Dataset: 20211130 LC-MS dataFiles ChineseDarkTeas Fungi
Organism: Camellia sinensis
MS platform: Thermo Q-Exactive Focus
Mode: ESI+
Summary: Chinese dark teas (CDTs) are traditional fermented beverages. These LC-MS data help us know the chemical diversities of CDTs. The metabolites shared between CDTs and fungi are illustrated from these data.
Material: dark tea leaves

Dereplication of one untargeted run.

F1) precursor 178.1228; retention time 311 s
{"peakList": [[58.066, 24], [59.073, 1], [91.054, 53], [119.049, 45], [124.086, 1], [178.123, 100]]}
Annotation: Composition C11H16NO+; not identified further. Likely class: Benzene and substituted derivatives.
Chance of each structure for C11H16NO [M]+: (3-formylphenyl)methyl-trimethylazanium, C[N+](C)(C)Cc1cccc(C=O)c1: 0.34; (2-formylphenyl)methyl-trimethylazanium, C[N+](C)(C)Cc1ccccc1C=O: 0.27; trimethyl(phenacyl)azanium, C[N+](C)(C)CC(=O)c1ccccc1: 0.16; (4-formylphenyl)methyl-trimethylazanium, C[N+](C)(C)Cc1ccc(C=O)cc1: 0.04; not listed: 0.19

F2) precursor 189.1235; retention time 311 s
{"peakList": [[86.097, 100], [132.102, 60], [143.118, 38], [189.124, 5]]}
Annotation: Likely formula C8H16N2O3 ([M+H]+, ion C8H17N2O3+). Likely class: Carboxylic acids and derivatives.
Chance of each structure for C8H16N2O3 [M+H]+: Gly-Ile, CCC(C)C(NC(=O)CN)C(=O)O: 0.16; Gly-Leu, CC(C)CC(NC(=O)CN)C(=O)O: 0.12; not listed: 0.72

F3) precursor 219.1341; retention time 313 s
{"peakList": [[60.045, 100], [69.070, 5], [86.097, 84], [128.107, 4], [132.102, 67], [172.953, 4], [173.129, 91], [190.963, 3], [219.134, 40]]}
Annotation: [M+H]+ of Serylleucine (C9H18N2O4); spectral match. CC(C)CC(NC(=O)C(N)CO)C(=O)O Stereochemistry is not determined. Belongs to Organic acids and derivatives > Carboxylic acids and derivatives.

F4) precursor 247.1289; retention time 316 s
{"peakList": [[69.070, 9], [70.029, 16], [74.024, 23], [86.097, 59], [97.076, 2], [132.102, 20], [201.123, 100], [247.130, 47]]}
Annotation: Likely formula C10H18N2O5 ([M+H]+, ion C10H19N2O5+).
Chance of each structure for C10H18N2O5 [M+H]+: beta-Aspartylleucine, CC(C)CC(NC(=O)CC(N)C(=O)O)C(=O)O: 0.43; Asp-Ile, CCC(C)C(NC(=O)C(N)CC(=O)O)C(=O)O: 0.03; not listed: 0.54

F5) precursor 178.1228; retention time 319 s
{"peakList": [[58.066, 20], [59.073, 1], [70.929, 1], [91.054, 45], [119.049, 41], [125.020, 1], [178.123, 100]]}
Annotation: Composition C11H16NO+; not identified further. Likely class: Benzene and substituted derivatives.
Chance of each structure for C11H16NO [M]+: (3-formylphenyl)methyl-trimethylazanium, C[N+](C)(C)Cc1cccc(C=O)c1: 0.34; (2-formylphenyl)methyl-trimethylazanium, C[N+](C)(C)Cc1ccccc1C=O: 0.27; trimethyl(phenacyl)azanium, C[N+](C)(C)CC(=O)c1ccccc1: 0.16; (4-formylphenyl)methyl-trimethylazanium, C[N+](C)(C)Cc1ccc(C=O)cc1: 0.04; not listed: 0.19

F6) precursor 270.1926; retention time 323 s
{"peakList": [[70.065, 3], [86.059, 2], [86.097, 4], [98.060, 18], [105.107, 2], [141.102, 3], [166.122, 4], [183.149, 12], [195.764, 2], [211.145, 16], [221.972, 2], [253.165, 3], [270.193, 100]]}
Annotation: Likely formula C12H23N5O2 ([M+H]+, ion C12H24N5O2+). Likely class: Carboxylic acids and derivatives.
Chance of each structure for C12H23N5O2 [M+H]+: cyclo(L-Leu-Arg), CC(C)CC1NC(=O)C(CCCNC(=N)N)NC1=O: 0.44; CCC(C)C1NC(=O)C(CCCNC(=N)N)NC1=O (in silico): 0.07; not listed: 0.49

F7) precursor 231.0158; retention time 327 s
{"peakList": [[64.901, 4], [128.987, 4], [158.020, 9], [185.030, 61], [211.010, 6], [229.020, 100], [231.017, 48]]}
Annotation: No annotation.

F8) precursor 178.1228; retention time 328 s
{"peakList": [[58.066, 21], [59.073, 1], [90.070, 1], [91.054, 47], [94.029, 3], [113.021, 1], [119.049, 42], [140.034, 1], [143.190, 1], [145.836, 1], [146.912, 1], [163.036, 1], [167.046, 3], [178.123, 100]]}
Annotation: Composition C11H16NO+; not identified further.
Chance of each structure for C11H16NO [M]+: (3-formylphenyl)methyl-trimethylazanium, C[N+](C)(C)Cc1cccc(C=O)c1: 0.34; (2-formylphenyl)methyl-trimethylazanium, C[N+](C)(C)Cc1ccccc1C=O: 0.27; trimethyl(phenacyl)azanium, C[N+](C)(C)CC(=O)c1ccccc1: 0.16; (4-formylphenyl)methyl-trimethylazanium, C[N+](C)(C)Cc1ccc(C=O)cc1: 0.04; not listed: 0.19

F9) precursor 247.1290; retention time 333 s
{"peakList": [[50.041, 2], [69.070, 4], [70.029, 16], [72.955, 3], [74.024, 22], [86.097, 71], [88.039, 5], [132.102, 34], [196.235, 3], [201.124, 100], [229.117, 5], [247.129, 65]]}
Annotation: Likely formula C10H18N2O5 ([M+H]+, ion C10H19N2O5+).
Chance of each structure for C10H18N2O5 [M+H]+: beta-Aspartylleucine, CC(C)CC(NC(=O)CC(N)C(=O)O)C(=O)O: 0.43; Asp-Ile, CCC(C)C(NC(=O)C(N)CC(=O)O)C(=O)O: 0.03; not listed: 0.54

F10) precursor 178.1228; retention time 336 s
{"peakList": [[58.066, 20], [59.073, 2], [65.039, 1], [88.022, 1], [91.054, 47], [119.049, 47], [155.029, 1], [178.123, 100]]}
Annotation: Main product ions: 119.049 C8H7O+, 91.054 C7H7+, 58.066 C3H8N+. Composition C11H16NO+; not identified further. Likely class: Benzene and substituted derivatives.
Chance of each structure for C11H16NO [M]+: (3-formylphenyl)methyl-trimethylazanium, C[N+](C)(C)Cc1cccc(C=O)c1: 0.34; (2-formylphenyl)methyl-trimethylazanium, C[N+](C)(C)Cc1ccccc1C=O: 0.27; trimethyl(phenacyl)azanium, C[N+](C)(C)CC(=O)c1ccccc1: 0.16; (4-formylphenyl)methyl-trimethylazanium, C[N+](C)(C)Cc1ccc(C=O)cc1: 0.04; not listed: 0.19

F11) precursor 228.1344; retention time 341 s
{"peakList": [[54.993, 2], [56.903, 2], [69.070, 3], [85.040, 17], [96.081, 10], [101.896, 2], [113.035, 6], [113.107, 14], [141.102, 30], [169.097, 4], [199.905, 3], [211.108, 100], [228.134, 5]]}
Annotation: Likely formula C10H17N3O3 ([M+H]+, ion C10H18N3O3+). Likely class: Carboxylic acids and derivatives.
Chance of each structure for C10H17N3O3 [M+H]+: Cordycedipeptide A, CCC(C)C1NC(=O)C(CC(N)=O)NC1=O: 0.39; CC(C)CC1NC(=O)C(CC(N)=O)NC1=O: 0.20; not listed: 0.41

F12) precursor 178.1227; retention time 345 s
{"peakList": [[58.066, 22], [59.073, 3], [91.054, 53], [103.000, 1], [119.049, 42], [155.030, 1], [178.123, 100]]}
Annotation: Composition C11H16NO+; not identified further.
Chance of each structure for C11H16NO [M]+: (3-formylphenyl)methyl-trimethylazanium, C[N+](C)(C)Cc1cccc(C=O)c1: 0.34; (2-formylphenyl)methyl-trimethylazanium, C[N+](C)(C)Cc1ccccc1C=O: 0.27; trimethyl(phenacyl)azanium, C[N+](C)(C)CC(=O)c1ccccc1: 0.16; (4-formylphenyl)methyl-trimethylazanium, C[N+](C)(C)Cc1ccc(C=O)cc1: 0.04; not listed: 0.19

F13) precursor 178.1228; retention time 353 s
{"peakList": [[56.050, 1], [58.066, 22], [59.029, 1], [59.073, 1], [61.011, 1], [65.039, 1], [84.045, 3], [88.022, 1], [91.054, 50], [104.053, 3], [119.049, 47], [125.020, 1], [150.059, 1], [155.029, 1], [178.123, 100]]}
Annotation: Composition C11H16NO+; not identified further.
Chance of each structure for C11H16NO [M]+: (3-formylphenyl)methyl-trimethylazanium, C[N+](C)(C)Cc1cccc(C=O)c1: 0.34; (2-formylphenyl)methyl-trimethylazanium, C[N+](C)(C)Cc1ccccc1C=O: 0.27; trimethyl(phenacyl)azanium, C[N+](C)(C)CC(=O)c1ccccc1: 0.16; (4-formylphenyl)methyl-trimethylazanium, C[N+](C)(C)Cc1ccc(C=O)cc1: 0.04; not listed: 0.19

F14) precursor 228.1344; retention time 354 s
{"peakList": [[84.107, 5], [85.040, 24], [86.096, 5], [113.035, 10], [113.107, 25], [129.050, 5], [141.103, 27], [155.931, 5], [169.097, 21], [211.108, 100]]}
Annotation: Fragments: 211.108 C10H15N2O3+, 141.103 C7H13N2O+, 113.107 C6H13N2+. Likely formula C10H17N3O3 ([M+H]+, ion C10H18N3O3+). Likely class: Carboxylic acids and derivatives.
Chance of each structure for C10H17N3O3 [M+H]+: Cordycedipeptide A, CCC(C)C1NC(=O)C(CC(N)=O)NC1=O: 0.39; CC(C)CC1NC(=O)C(CC(N)=O)NC1=O: 0.20; not listed: 0.41

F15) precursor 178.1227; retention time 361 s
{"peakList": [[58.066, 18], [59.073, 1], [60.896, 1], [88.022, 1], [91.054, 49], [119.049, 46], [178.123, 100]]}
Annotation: Fragment formulas: 119.049 C8H7O+, 91.054 C7H7+, 58.066 C3H8N+. Composition C11H16NO+; not identified further. Likely class: Benzene and substituted derivatives.
Chance of each structure for C11H16NO [M]+: (3-formylphenyl)methyl-trimethylazanium, C[N+](C)(C)Cc1cccc(C=O)c1: 0.34; (2-formylphenyl)methyl-trimethylazanium, C[N+](C)(C)Cc1ccccc1C=O: 0.27; trimethyl(phenacyl)azanium, C[N+](C)(C)CC(=O)c1ccccc1: 0.16; (4-formylphenyl)methyl-trimethylazanium, C[N+](C)(C)Cc1ccc(C=O)cc1: 0.04; not listed: 0.19

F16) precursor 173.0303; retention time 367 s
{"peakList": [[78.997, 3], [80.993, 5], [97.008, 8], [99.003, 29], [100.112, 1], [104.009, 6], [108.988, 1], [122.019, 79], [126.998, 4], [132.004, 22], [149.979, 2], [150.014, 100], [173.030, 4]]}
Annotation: No annotation.

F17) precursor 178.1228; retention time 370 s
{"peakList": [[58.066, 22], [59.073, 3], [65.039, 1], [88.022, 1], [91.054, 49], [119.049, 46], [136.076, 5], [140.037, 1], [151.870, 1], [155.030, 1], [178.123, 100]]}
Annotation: Composition C11H16NO+; not identified further.
Chance of each structure for C11H16NO [M]+: (3-formylphenyl)methyl-trimethylazanium, C[N+](C)(C)Cc1cccc(C=O)c1: 0.34; (2-formylphenyl)methyl-trimethylazanium, C[N+](C)(C)Cc1ccccc1C=O: 0.27; trimethyl(phenacyl)azanium, C[N+](C)(C)CC(=O)c1ccccc1: 0.16; (4-formylphenyl)methyl-trimethylazanium, C[N+](C)(C)Cc1ccc(C=O)cc1: 0.04; not listed: 0.19

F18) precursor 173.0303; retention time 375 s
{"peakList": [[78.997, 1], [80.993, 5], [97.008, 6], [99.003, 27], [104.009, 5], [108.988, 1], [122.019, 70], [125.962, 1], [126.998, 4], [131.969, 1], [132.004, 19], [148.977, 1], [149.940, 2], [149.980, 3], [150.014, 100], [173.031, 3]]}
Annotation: No annotation.

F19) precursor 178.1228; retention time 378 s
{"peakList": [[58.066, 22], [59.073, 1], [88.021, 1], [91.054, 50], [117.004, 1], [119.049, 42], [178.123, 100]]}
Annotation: Composition C11H16NO+; not identified further. Likely class: Benzene and substituted derivatives.
Chance of each structure for C11H16NO [M]+: (3-formylphenyl)methyl-trimethylazanium, C[N+](C)(C)Cc1cccc(C=O)c1: 0.34; (2-formylphenyl)methyl-trimethylazanium, C[N+](C)(C)Cc1ccccc1C=O: 0.27; trimethyl(phenacyl)azanium, C[N+](C)(C)CC(=O)c1ccccc1: 0.16; (4-formylphenyl)methyl-trimethylazanium, C[N+](C)(C)Cc1ccc(C=O)cc1: 0.04; not listed: 0.19

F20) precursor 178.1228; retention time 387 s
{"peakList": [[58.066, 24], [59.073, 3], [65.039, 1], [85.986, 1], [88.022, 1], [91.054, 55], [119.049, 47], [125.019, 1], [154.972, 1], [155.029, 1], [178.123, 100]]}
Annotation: Composition C11H16NO+; not identified further.
Chance of each structure for C11H16NO [M]+: (3-formylphenyl)methyl-trimethylazanium, C[N+](C)(C)Cc1cccc(C=O)c1: 0.34; (2-formylphenyl)methyl-trimethylazanium, C[N+](C)(C)Cc1ccccc1C=O: 0.27; trimethyl(phenacyl)azanium, C[N+](C)(C)CC(=O)c1ccccc1: 0.16; (4-formylphenyl)methyl-trimethylazanium, C[N+](C)(C)Cc1ccc(C=O)cc1: 0.04; not listed: 0.19

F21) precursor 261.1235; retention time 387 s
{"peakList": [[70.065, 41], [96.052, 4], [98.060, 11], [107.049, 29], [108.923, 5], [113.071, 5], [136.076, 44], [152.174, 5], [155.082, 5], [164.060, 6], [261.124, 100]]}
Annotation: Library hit: cyclo(tyrosyl-prolyl); C14H16N2O3; [M+H]+; OC1=NC(Cc2ccc(O)cc2)C(=O)N2CCCC12. Belongs to Organic acids and derivatives / Carboxylic acids and derivatives.

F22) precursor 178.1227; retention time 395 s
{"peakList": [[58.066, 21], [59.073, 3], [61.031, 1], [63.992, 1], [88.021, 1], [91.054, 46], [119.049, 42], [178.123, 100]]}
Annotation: Composition C11H16NO+; not identified further. Likely class: Benzene and substituted derivatives.
Chance of each structure for C11H16NO [M]+: (3-formylphenyl)methyl-trimethylazanium, C[N+](C)(C)Cc1cccc(C=O)c1: 0.34; (2-formylphenyl)methyl-trimethylazanium, C[N+](C)(C)Cc1ccccc1C=O: 0.27; trimethyl(phenacyl)azanium, C[N+](C)(C)CC(=O)c1ccccc1: 0.16; (4-formylphenyl)methyl-trimethylazanium, C[N+](C)(C)Cc1ccc(C=O)cc1: 0.04; not listed: 0.19

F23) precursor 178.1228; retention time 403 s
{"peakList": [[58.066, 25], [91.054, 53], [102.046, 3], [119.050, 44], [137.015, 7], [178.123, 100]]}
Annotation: Likely formula C11H15NO ([M+H]+, ion C11H16NO+).

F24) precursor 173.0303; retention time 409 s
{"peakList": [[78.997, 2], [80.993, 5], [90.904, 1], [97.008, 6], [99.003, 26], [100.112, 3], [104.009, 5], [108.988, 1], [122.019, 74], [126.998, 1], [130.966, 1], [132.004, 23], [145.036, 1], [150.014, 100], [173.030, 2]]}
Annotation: Unassigned.

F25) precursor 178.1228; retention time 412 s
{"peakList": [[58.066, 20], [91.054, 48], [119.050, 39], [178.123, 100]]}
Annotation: Assigned ions: 119.050 C8H7O+, 91.054 C7H7+. Composition C11H16NO+; not identified further.
Chance of each structure for C11H16NO [M]+: (3-formylphenyl)methyl-trimethylazanium, C[N+](C)(C)Cc1cccc(C=O)c1: 0.34; (2-formylphenyl)methyl-trimethylazanium, C[N+](C)(C)Cc1ccccc1C=O: 0.27; trimethyl(phenacyl)azanium, C[N+](C)(C)CC(=O)c1ccccc1: 0.16; (4-formylphenyl)methyl-trimethylazanium, C[N+](C)(C)Cc1ccc(C=O)cc1: 0.04; not listed: 0.19

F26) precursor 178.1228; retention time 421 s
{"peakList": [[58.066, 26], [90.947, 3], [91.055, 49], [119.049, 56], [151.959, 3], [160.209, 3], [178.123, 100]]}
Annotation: Assigned ions: 119.049 C8H7O+, 91.055 C7H7+, 58.066 C3H8N+. Composition C11H16NO+; not identified further.
Chance of each structure for C11H16NO [M]+: (3-formylphenyl)methyl-trimethylazanium, C[N+](C)(C)Cc1cccc(C=O)c1: 0.34; (2-formylphenyl)methyl-trimethylazanium, C[N+](C)(C)Cc1ccccc1C=O: 0.27; trimethyl(phenacyl)azanium, C[N+](C)(C)CC(=O)c1ccccc1: 0.16; (4-formylphenyl)methyl-trimethylazanium, C[N+](C)(C)Cc1ccc(C=O)cc1: 0.04; not listed: 0.19

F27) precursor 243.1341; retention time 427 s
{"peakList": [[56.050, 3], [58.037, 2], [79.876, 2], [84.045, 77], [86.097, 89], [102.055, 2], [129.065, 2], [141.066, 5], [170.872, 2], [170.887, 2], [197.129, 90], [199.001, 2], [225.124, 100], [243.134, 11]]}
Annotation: Likely formula C11H18N2O4 ([M+H]+, ion C11H19N2O4+). Likely class: Carboxylic acids and derivatives.
Chance of each structure for C11H18N2O4 [M+H]+: 3-(5-butan-2-yl-3,6-dioxopiperazin-2-yl)propanoic acid, CCC(C)C1NC(=O)C(CCC(=O)O)NC1=O: 0.04; PyroglutamylIsoleucine, CCC(C)C(NC(=O)C1CCC(=O)N1)C(=O)O: 0.04; Pyroglutamylleucine, CC(C)CC(NC(=O)C1CCC(=O)N1)C(=O)O: 0.04; not listed: 0.88

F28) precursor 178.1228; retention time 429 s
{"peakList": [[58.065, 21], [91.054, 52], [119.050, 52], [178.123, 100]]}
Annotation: Composition C11H16NO+; not identified further. Likely class: Benzene and substituted derivatives.
Chance of each structure for C11H16NO [M]+: (3-formylphenyl)methyl-trimethylazanium, C[N+](C)(C)Cc1cccc(C=O)c1: 0.34; (2-formylphenyl)methyl-trimethylazanium, C[N+](C)(C)Cc1ccccc1C=O: 0.27; trimethyl(phenacyl)azanium, C[N+](C)(C)CC(=O)c1ccccc1: 0.16; (4-formylphenyl)methyl-trimethylazanium, C[N+](C)(C)Cc1ccc(C=O)cc1: 0.04; not listed: 0.19

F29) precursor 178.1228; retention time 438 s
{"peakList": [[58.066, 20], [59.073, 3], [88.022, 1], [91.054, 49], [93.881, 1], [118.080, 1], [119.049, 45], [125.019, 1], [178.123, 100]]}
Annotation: Composition C11H16NO+; not identified further. Likely class: Benzene and substituted derivatives.
Chance of each structure for C11H16NO [M]+: (3-formylphenyl)methyl-trimethylazanium, C[N+](C)(C)Cc1cccc(C=O)c1: 0.34; (2-formylphenyl)methyl-trimethylazanium, C[N+](C)(C)Cc1ccccc1C=O: 0.27; trimethyl(phenacyl)azanium, C[N+](C)(C)CC(=O)c1ccccc1: 0.16; (4-formylphenyl)methyl-trimethylazanium, C[N+](C)(C)Cc1ccc(C=O)cc1: 0.04; not listed: 0.19
